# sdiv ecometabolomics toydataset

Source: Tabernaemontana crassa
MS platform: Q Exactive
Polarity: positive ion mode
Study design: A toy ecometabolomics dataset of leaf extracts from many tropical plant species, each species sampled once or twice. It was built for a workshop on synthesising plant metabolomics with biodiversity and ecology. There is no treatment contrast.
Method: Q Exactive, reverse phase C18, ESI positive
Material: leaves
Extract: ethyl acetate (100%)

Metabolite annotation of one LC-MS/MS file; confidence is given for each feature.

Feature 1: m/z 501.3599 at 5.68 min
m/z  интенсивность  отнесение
69.071  3
81.071  100  C6H9+
83.087  4  C6H11+
93.071  8  C7H9+
95.087  25  C7H11+
105.071  4  C8H9+
107.086  14  C8H11+
109.102  29  C8H13+
119.086  12  C9H11+
121.102  21
123.118  4  C9H15+
131.086  8  C10H11+
133.102  17  C10H13+
135.117  7  C10H15+
137.097  7  C9H13O+
145.102  3
147.118  12  C11H15+
149.097  5  C10H13O+
149.133  7  C11H17+
159.118  8  C12H15+
161.133  7  C12H17+
163.149  14  C12H19+
173.134  27  C13H17+
175.149  12  C13H19+
177.128  7  C12H17O+
189.165  8  C14H21+
191.144  70  C13H19O+
191.180  3
205.196  7  C15H25+
215.181  9  C16H23+
233.191  17  C16H25O+
382.652  4
405.315  8  C29H41O+ loss of C2H8O4
423.325  18  C29H43O2+ loss of C2H6O3
456.356  3
483.350  67  C31H47O4+ loss of H2O
Interpretation: Best ion formula, uncertain: C31H49O5+. Estimated probability 0.55.

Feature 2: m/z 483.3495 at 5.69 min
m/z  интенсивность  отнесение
69.071  5  C5H9+
81.071  100  C6H9+
89.061  35
93.071  10  C7H9+
95.087  29  C7H11+
105.071  6  C8H9+
107.087  28  C8H11+
109.102  24  C8H13+
119.087  11  C9H11+
121.102  18
123.118  10  C9H15+
133.087  16
133.102  18  C10H13+
135.082  11  C9H11O+
135.118  11  C10H15+
137.133  5
147.118  11  C11H15+
149.097  10  C10H13O+
149.134  6  C11H17+
159.118  6  C12H15+
161.134  5  C12H17+
163.149  11  C12H19+
173.134  23  C13H17+
175.150  13  C13H19+
189.129  5
189.166  11  C14H21+
191.144  54
199.151  5  C15H19+
233.192  10
283.178  20
284.181  19
347.189  12
405.316  9
423.329  14  C29H43O2+ loss of C2H4O2
465.342  5
483.349  70  precursor
Interpretation: Level 3: C31H46O4 | [M+H]+ | COC(=O)C1(C)CCC2(C)CCC3(C)C(=CC(=O)C4C5(C)CCC(=O)C(C)(C)C5CCC43C)C2C1 or isomer Alternative with the same formula: COC(=O)C1(C)CCC2(C)CCC3(C)C(=C2C1)CC(=O)C1C2(C)CCC(=O)C(C)(C)C2CCC13C. Class: Lipids and lipid-like molecules / Prenol lipids. Possibly an in-source product of 1.

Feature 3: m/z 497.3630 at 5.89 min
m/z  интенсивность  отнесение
69.071  2  C5H9+
81.071  6  C6H9+
83.086  2  C6H11+
93.071  4  C7H9+
95.086  11  C7H11+
105.071  2  C8H9+
107.086  10  C8H11+
109.102  8  C8H13+
119.086  5  C9H11+
121.065  9  C8H9O+
121.102  7
123.081  2  C8H11O+
123.117  14  C9H15+
133.101  2  C10H13+
135.081  4  C9H11O+
135.117  6  C10H15+
145.101  5  C11H13+
147.081  4  C10H11O+
151.149  5  C11H19+
159.081  4  C11H11O+
159.117  2  C12H15+
161.097  2  C11H13O+
163.149  5  C12H19+
173.096  2  C12H13O+
173.134  2  C13H17+
175.112  2  C12H15O+
189.165  5  C14H21+
229.160  11  C16H21O+
243.175  13  C17H23O+
257.191  4  C18H25O+
303.195  3  C19H27O3+
401.318  2  C30H41+ loss of C2H8O4
419.333  4  C30H43O+ loss of C2H6O3
437.342  6  C30H45O2+ loss of C2H4O2
479.354  13  C32H47O3+ loss of H2O
497.365  100  precursor
Interpretation: Composition C32H49O4+; not identified further. Estimated probability 1.00.

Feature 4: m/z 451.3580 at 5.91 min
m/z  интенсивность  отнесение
69.071  12  C5H9+
81.071  21  C6H9+
93.071  16  C7H9+
95.086  49  C7H11+
105.071  14  C8H9+
107.086  26  C8H11+
109.102  22  C8H13+
119.086  21  C9H11+
121.102  26
123.117  16  C9H15+
133.102  19  C10H13+
135.117  16  C10H15+
137.133  22  C10H17+
145.102  17  C11H13+
147.117  16  C11H15+
149.133  19  C11H17+
157.101  14  C12H13+
159.118  18  C12H15+
161.133  19  C12H17+
163.149  20  C12H19+
171.117  11  C13H15+
173.133  14  C13H17+
175.149  21  C13H19+
187.149  17  C14H19+
189.164  21  C14H21+
201.164  23  C15H21+
203.180  11  C15H23+
215.180  21  C16H23+
239.179  12  C18H23+
241.195  17  C18H25+
253.195  21  C19H25+
255.211  20  C19H27+
295.243  15  C22H31+
391.337  92  C29H43+ loss of C2H4O2
419.332  17  C30H43O+ loss of CH4O
451.363  100  precursor
Interpretation: Composition C31H47O2+; not identified further. Likely class: Prenol lipids. Estimated probability 0.97.

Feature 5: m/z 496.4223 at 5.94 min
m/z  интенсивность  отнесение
57.071  2
71.086  2
89.061  100
95.086  4
133.086  51
177.112  14
283.176  82  C12H27O7+
437.343  2
479.396  6  C26H55O7+ loss of NH3
496.421  10  precursor
Interpretation: Likely formula C26H54O7 ([M+NH4]+, ion C26H58NO7+). Likely class: Organooxygen compounds. Estimated probability 0.91.
Chance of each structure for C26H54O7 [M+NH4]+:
3,6,9,12,15,18-Hexaoxadotriacontan-1-ol, CCCCCCCCCCCCCCOCCOCCOCCOCCOCCOCCO 0.30
CCCCCCCCCCCCC(C)OCCOCCOCCOCCOCCOCCO (in silico) 0.07
none of these 0.63

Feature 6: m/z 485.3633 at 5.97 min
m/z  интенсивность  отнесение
81.071  4  C6H9+
85.066  1  C5H9O+
93.071  4  C7H9+
95.086  10  C7H11+
105.070  4  C8H9+
107.086  7  C8H11+
109.102  8  C8H13+
119.086  8  C9H11+
121.102  7
123.117  4  C9H15+
133.102  6  C10H13+
135.117  8  C10H15+
145.101  4  C11H13+
147.117  8  C11H15+
149.133  4  C11H17+
159.117  4  C12H15+
161.133  7  C12H17+
163.149  3  C12H19+
173.133  1  C13H17+
175.149  5  C13H19+
177.128  4  C12H17O+
185.133  3  C14H17+
187.149  5  C14H19+
189.164  12  C14H21+
191.180  3  C14H23+
199.149  1  C15H19+
201.165  3  C15H21+
203.143  8  C14H19O+
203.180  11  C15H23+
205.159  3  C14H21O+
227.180  2  C17H23+
271.207  3  C19H27O+
389.322  2  C29H41+ loss of C2H8O4
407.332  8  C29H43O+ loss of C2H6O3
467.357  2  C31H47O3+ loss of H2O
485.364  100  precursor
Interpretation: Composition C31H49O4+; not identified further. Estimated probability 1.00.

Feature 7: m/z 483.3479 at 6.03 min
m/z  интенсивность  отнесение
81.071  10  C6H9+
89.060  19
93.071  5  C7H9+
95.086  14  C7H11+
99.045  5  C5H7O2+
105.071  5  C8H9+
107.086  12  C8H11+
109.102  11  C8H13+
119.086  12  C9H11+
121.102  12
123.117  10  C9H15+
131.086  4  C10H11+
133.086  6
133.101  11  C10H13+
135.118  4  C10H15+
145.102  4  C11H13+
147.116  5  C11H15+
161.132  6  C12H17+
171.116  5  C13H15+
173.133  6  C13H17+
175.149  5  C13H19+
187.037  12
189.164  12  C14H21+
191.179  11  C14H23+
217.159  13  C15H21O+
283.175  6
284.180  5
319.262  11  C21H35O2+
324.281  5
365.284  4  C26H37O+
382.682  5
382.721  8
393.316  16  C28H41O+ loss of C3H6O3
405.317  12  C29H41O+ loss of C2H6O3
423.324  45  C29H43O2+ loss of C2H4O2
483.350  100  precursor
Interpretation: Best formula C31H46O4 as [M+H]+; not identified further.

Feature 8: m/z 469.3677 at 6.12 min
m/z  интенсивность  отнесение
81.071  22  C6H9+
93.071  26  C7H9+
95.086  41  C7H11+
107.086  35  C8H11+
109.102  27  C8H13+
119.086  33  C9H11+
121.102  25
123.117  13  C9H15+
133.102  28  C10H13+
135.117  29  C10H15+
145.101  18  C11H13+
147.117  27  C11H15+
149.133  16  C11H17+
159.118  24  C12H15+
161.133  32  C12H17+
163.148  49  C12H19+
171.117  13  C13H15+
173.133  17  C13H17+
175.149  25  C13H19+
177.165  12  C13H21+
187.149  22  C14H19+
189.164  20  C14H21+
201.164  20  C15H21+
203.180  16  C15H23+
205.159  12
215.180  31  C16H23+
229.196  24  C17H25+
241.196  51  C18H25+
255.211  20
269.227  14
301.217  23
391.337  32  C29H43+ loss of C2H6O3
409.348  100  C29H45O+ loss of C2H4O2
419.332  14
437.341  22
451.361  30  C31H47O2+ loss of H2O
Interpretation: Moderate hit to methyl betulonate, C=C(C)C1CCC2(C(=O)OC)CCC3(C)C(CCC4C5(C)CCC(=O)C(C)(C)C5CCC43C)C12; C31H48O3 as [M+H]+. The formula is firmer than the structure. Compound class: Lipids and lipid-like molecules / Prenol lipids.

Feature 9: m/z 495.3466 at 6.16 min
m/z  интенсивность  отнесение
57.071  2  C4H9+
69.071  1  C5H9+
81.071  3  C6H9+
93.070  1  C7H9+
95.086  4  C7H11+
97.101  1  C7H13+
98.961  1
105.070  1  C8H9+
107.086  3  C8H11+
109.102  3  C8H13+
119.086  1
121.101  2
135.116  4  C10H15+
139.075  1
155.859  1
159.117  1
161.132  1  C12H17+
175.148  2
185.133  1  C14H17+
189.163  3
201.127  1
297.185  1
325.845  1
382.658  1
382.698  2
382.742  1
389.320  2
407.331  21
417.313  1  C28H42NaO+ loss of C2H6O3
425.341  1
435.326  13
453.335  9  C28H46NaO3+ loss of C2H2O
460.348  4
477.331  8
478.358  4
495.346  100  precursor
Interpretation: Composition C30H48NaO4+; not identified further. This ion alone may not settle the call. Estimated probability 0.91.

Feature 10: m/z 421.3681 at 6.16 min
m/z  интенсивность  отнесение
55.055  3  C4H7+
57.071  5  C4H9+
67.055  4  C5H7+
69.071  9  C5H9+
71.086  4  C5H11+
81.071  1  C6H9+
83.086  8  C6H11+
93.070  22  C7H9+
95.086  16  C7H11+
97.102  5  C7H13+
107.086  3  C8H11+
109.102  3  C8H13+
111.081  14  C7H11O+
111.117  3  C8H15+
121.065  1
123.117  1
127.075  4  C7H11O2+
139.075  27  C8H11O2+
145.101  1
153.091  13  C9H13O2+
157.086  1
161.132  1  C12H17+
167.107  8  C10H15O2+
181.122  7  C11H17O2+
193.122  1  C12H17O2+
195.138  7  C12H19O2+
207.138  3  C13H19O2+
209.154  3  C13H21O2+
221.155  3  C14H21O2+
223.170  3  C14H23O2+
251.200  1
265.217  3  C17H29O2+
279.232  1
321.280  1
403.358  29  C27H47O2+ loss of H2O
421.368  100  precursor
Interpretation: Composition C27H49O3+; not identified further. Estimated probability 0.99.

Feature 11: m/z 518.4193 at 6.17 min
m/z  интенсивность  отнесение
71.050  12  C4H7O+
81.070  14  C6H9+
95.086  32  C7H11+
107.086  15  C8H11+
109.101  16  C8H13+
111.117  5  C8H15+
119.086  16  C9H11+
121.101  17
123.117  12  C9H15+
131.070  4
133.101  10  C10H13+
135.116  12  C10H15+
137.132  6  C10H17+
145.101  4  C11H13+
147.117  5  C11H15+
149.133  11  C11H17+
161.133  4  C12H17+
163.148  5  C12H19+
175.147  11  C13H19+
183.102  5  C10H15O3+
187.148  6  C14H19+
189.163  4  C14H21+
191.180  14  C14H23+
215.179  5  C16H23+
217.195  10  C16H25+
231.209  4
245.226  11  C18H29+
325.290  35  C24H37+
382.663  8
382.704  6
437.341  5  C30H45O2+ loss of C2H11NO2
455.352  100  C30H47O3+ loss of C2H9NO
477.336  19
500.409  13  C32H54NO3+ loss of H2O
501.356  13
518.418  16  precursor
Interpretation: Composition C32H56NO4+; not identified further. Estimated probability 0.90.

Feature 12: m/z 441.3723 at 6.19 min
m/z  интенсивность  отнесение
67.055  24  C5H7+
69.071  21  C5H9+
81.071  52  C6H9+
83.086  15  C6H11+
91.055  17
93.070  39  C7H9+
95.049  17
95.086  100  C7H11+
105.070  38  C8H9+
107.086  70  C8H11+
109.102  83  C8H13+
119.086  60  C9H11+
121.101  77
123.117  33  C9H15+
133.101  44  C10H13+
135.117  51  C10H15+
145.101  19  C11H13+
147.117  47  C11H15+
149.132  36  C11H17+
159.117  24  C12H15+
161.132  40  C12H17+
163.148  29  C12H19+
173.132  17  C13H17+
175.148  46  C13H19+
177.164  20  C13H21+
187.148  19  C14H19+
189.164  34  C14H21+
191.179  95  C14H23+
201.164  18  C15H21+
203.179  35  C15H23+
215.180  14  C16H23+
217.194  16  C16H25+
219.175  25  C15H23O+
233.190  57  C16H25O+
383.330  13
423.369  21
Interpretation: Putatively 22-Hydoxy-2-hopen-1-one (C30H48O2, [M+H]+): CC(C)(O)C1CCC2(C)C1CCC1(C)C2CCC2C3(C)C(=O)C=CC(C)(C)C3CCC21C

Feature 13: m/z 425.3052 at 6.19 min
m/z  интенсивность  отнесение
67.055  19  C5H7+
69.071  67  C5H9+
81.071  73  C6H9+
83.086  36  C6H11+
93.071  27  C7H9+
95.086  100  C7H11+
97.102  19  C7H13+
105.071  28  C8H9+
107.086  72  C8H11+
109.102  93  C8H13+
119.086  47  C9H11+
121.102  65
123.117  41  C9H15+
133.102  39  C10H13+
135.117  48  C10H15+
137.133  27  C10H17+
145.101  20  C11H13+
147.117  54  C11H15+
149.133  49  C11H17+
159.117  27  C12H15+
161.133  49  C12H17+
163.148  32  C12H19+
171.081  18  C12H11O+
173.133  19  C13H17+
175.149  27  C13H19+
177.165  26  C13H21+
186.104  60
187.149  21  C14H19+
189.164  31  C14H21+
191.180  46  C14H23+
201.165  19  C15H21+
203.180  37  C15H23+
215.180  17  C16H23+
217.196  38  C16H25+
229.196  17  C17H25+
407.370  52
Interpretation: Composition C28H41O3+; not identified further. Estimated probability 0.97.

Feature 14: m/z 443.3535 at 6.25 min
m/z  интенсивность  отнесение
57.071  20  C4H9+
69.071  6  C5H9+
81.071  7  C6H9+
83.086  4  C6H11+
85.066  18  C5H9O+
93.071  3
95.086  11  C7H11+
107.086  3
109.102  8  C8H13+
119.086  3
121.102  5
123.117  4
135.117  4
137.097  3
149.060  2
149.097  9  C10H13O+
149.133  3
159.117  3
163.112  5  C11H15O+
165.092  100  C10H13O2+
177.092  7  C11H13O2+
191.107  8  C12H15O2+
191.180  7  C14H23+
205.123  21  C13H17O2+
317.249  4
415.317  2
425.343  6  C29H45O2+ loss of H2O
425.385  3
443.352  56  precursor
Interpretation: Composition C29H47O3+; not identified further. Likely class: Prenol lipids. Estimated probability 1.00.

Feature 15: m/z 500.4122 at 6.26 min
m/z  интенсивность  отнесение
69.071  2
81.071  3
95.086  6  C7H11+
107.086  2
109.102  2
119.086  2
121.102  5
123.117  3
147.117  5  C11H15+
149.133  27  C11H17+
191.144  11  C13H19O+
299.202  2
419.331  6  C30H43O+ loss of C2H11NO2
437.343  92  C30H45O2+ loss of C2H9NO
455.354  100  C30H47O3+ loss of C2H7N
500.413  16  precursor
Interpretation: Composition C32H54NO3+; not identified further. Estimated probability 0.92.

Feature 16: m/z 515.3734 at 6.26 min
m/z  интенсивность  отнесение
69.071  3  C5H9+
81.071  3  C6H9+
83.087  3
93.071  2  C7H9+
95.086  13  C7H11+
107.086  9  C8H11+
109.102  11  C8H13+
111.117  2
119.086  6  C9H11+
121.102  10
123.118  3  C9H15+
133.102  8  C10H13+
135.082  2  C9H11O+
135.117  10  C10H15+
145.102  3  C11H13+
147.117  6  C11H15+
149.133  3  C11H17+
159.118  3  C12H15+
173.133  8  C13H17+
175.149  8
187.149  3  C14H19+
189.165  4
203.144  2
203.180  3  C15H23+
215.144  3  C15H19O+
353.285  3
382.665  3
382.705  3
415.288  2  C26H39O4+
419.332  24  C30H43O+ loss of C2H8O4
437.342  49  C30H45O2+ loss of C2H6O3
438.344  2
455.353  55  C30H47O3+ loss of C2H4O2
497.363  10  C32H49O4+ loss of H2O
498.375  3
515.376  100  precursor
Interpretation: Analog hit: Alisol C monoacetate | CC(=O)OC(CC(C)C1=C2CC(O)C3C4(C)CCC(=O)C(C)(C)C4CCC3(C)C2(C)CC1=O)C1OC1(C)C | [M+H]+ | delta -13.9793 | +H2 -O. That gives C32H50O5 ([M+H]+). The link is tentative.

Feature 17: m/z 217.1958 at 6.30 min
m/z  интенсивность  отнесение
55.055  1
67.055  5  C5H7+
69.071  12  C5H9+
79.055  1
80.949  3
81.071  15  C6H9+
83.086  4  C6H11+
91.055  3  C7H7+
93.071  9  C7H9+
95.086  29  C7H11+
97.102  1
105.071  21  C8H9+
107.086  21  C8H11+
109.102  37  C8H13+
119.086  29  C9H11+ loss of C7H14
121.102  17
123.117  15  C9H15+ loss of C7H10
133.102  19  C10H13+ loss of C6H12
135.117  9  C10H15+ loss of C6H10
137.133  3  C10H17+ loss of C6H8
147.117  27  C11H15+ loss of C5H10
149.133  2
159.118  1
161.133  43  C12H17+ loss of C4H8
175.149  10  C13H19+ loss of C3H6
189.164  4  C14H21+ loss of C2H4
217.196  100  precursor
Interpretation: Composition C16H25+; not identified further. Estimated probability 1.00.

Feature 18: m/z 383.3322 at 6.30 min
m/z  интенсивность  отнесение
67.055  5  C5H7+
69.071  16  C5H9+
81.071  43  C6H9+
83.086  11  C6H11+
91.055  6  C7H7+
93.071  30  C7H9+
95.086  58  C7H11+
97.102  5  C7H13+
105.071  31  C8H9+
107.086  36  C8H11+
109.102  41  C8H13+
119.086  36  C9H11+
121.102  40
123.117  15  C9H15+
133.102  29  C10H13+
135.117  37  C10H15+
137.133  13  C10H17+
145.102  13  C11H13+
147.117  24  C11H15+
149.133  34  C11H17+
159.117  20  C12H15+
161.133  43  C12H17+
163.149  35  C12H19+
173.133  6  C13H17+
175.148  29  C13H19+
177.165  12  C13H21+
187.149  4  C14H19+
189.164  24  C14H21+
191.180  58  C14H23+
201.163  11  C15H21+
203.180  18  C15H23+
207.176  6  C14H23O+
217.195  13  C16H25+
227.179  4  C17H23+
365.323  28  C27H41+ loss of H2O
383.333  100  precursor
Interpretation: Composition C27H43O+; not identified further. Estimated probability 0.98.
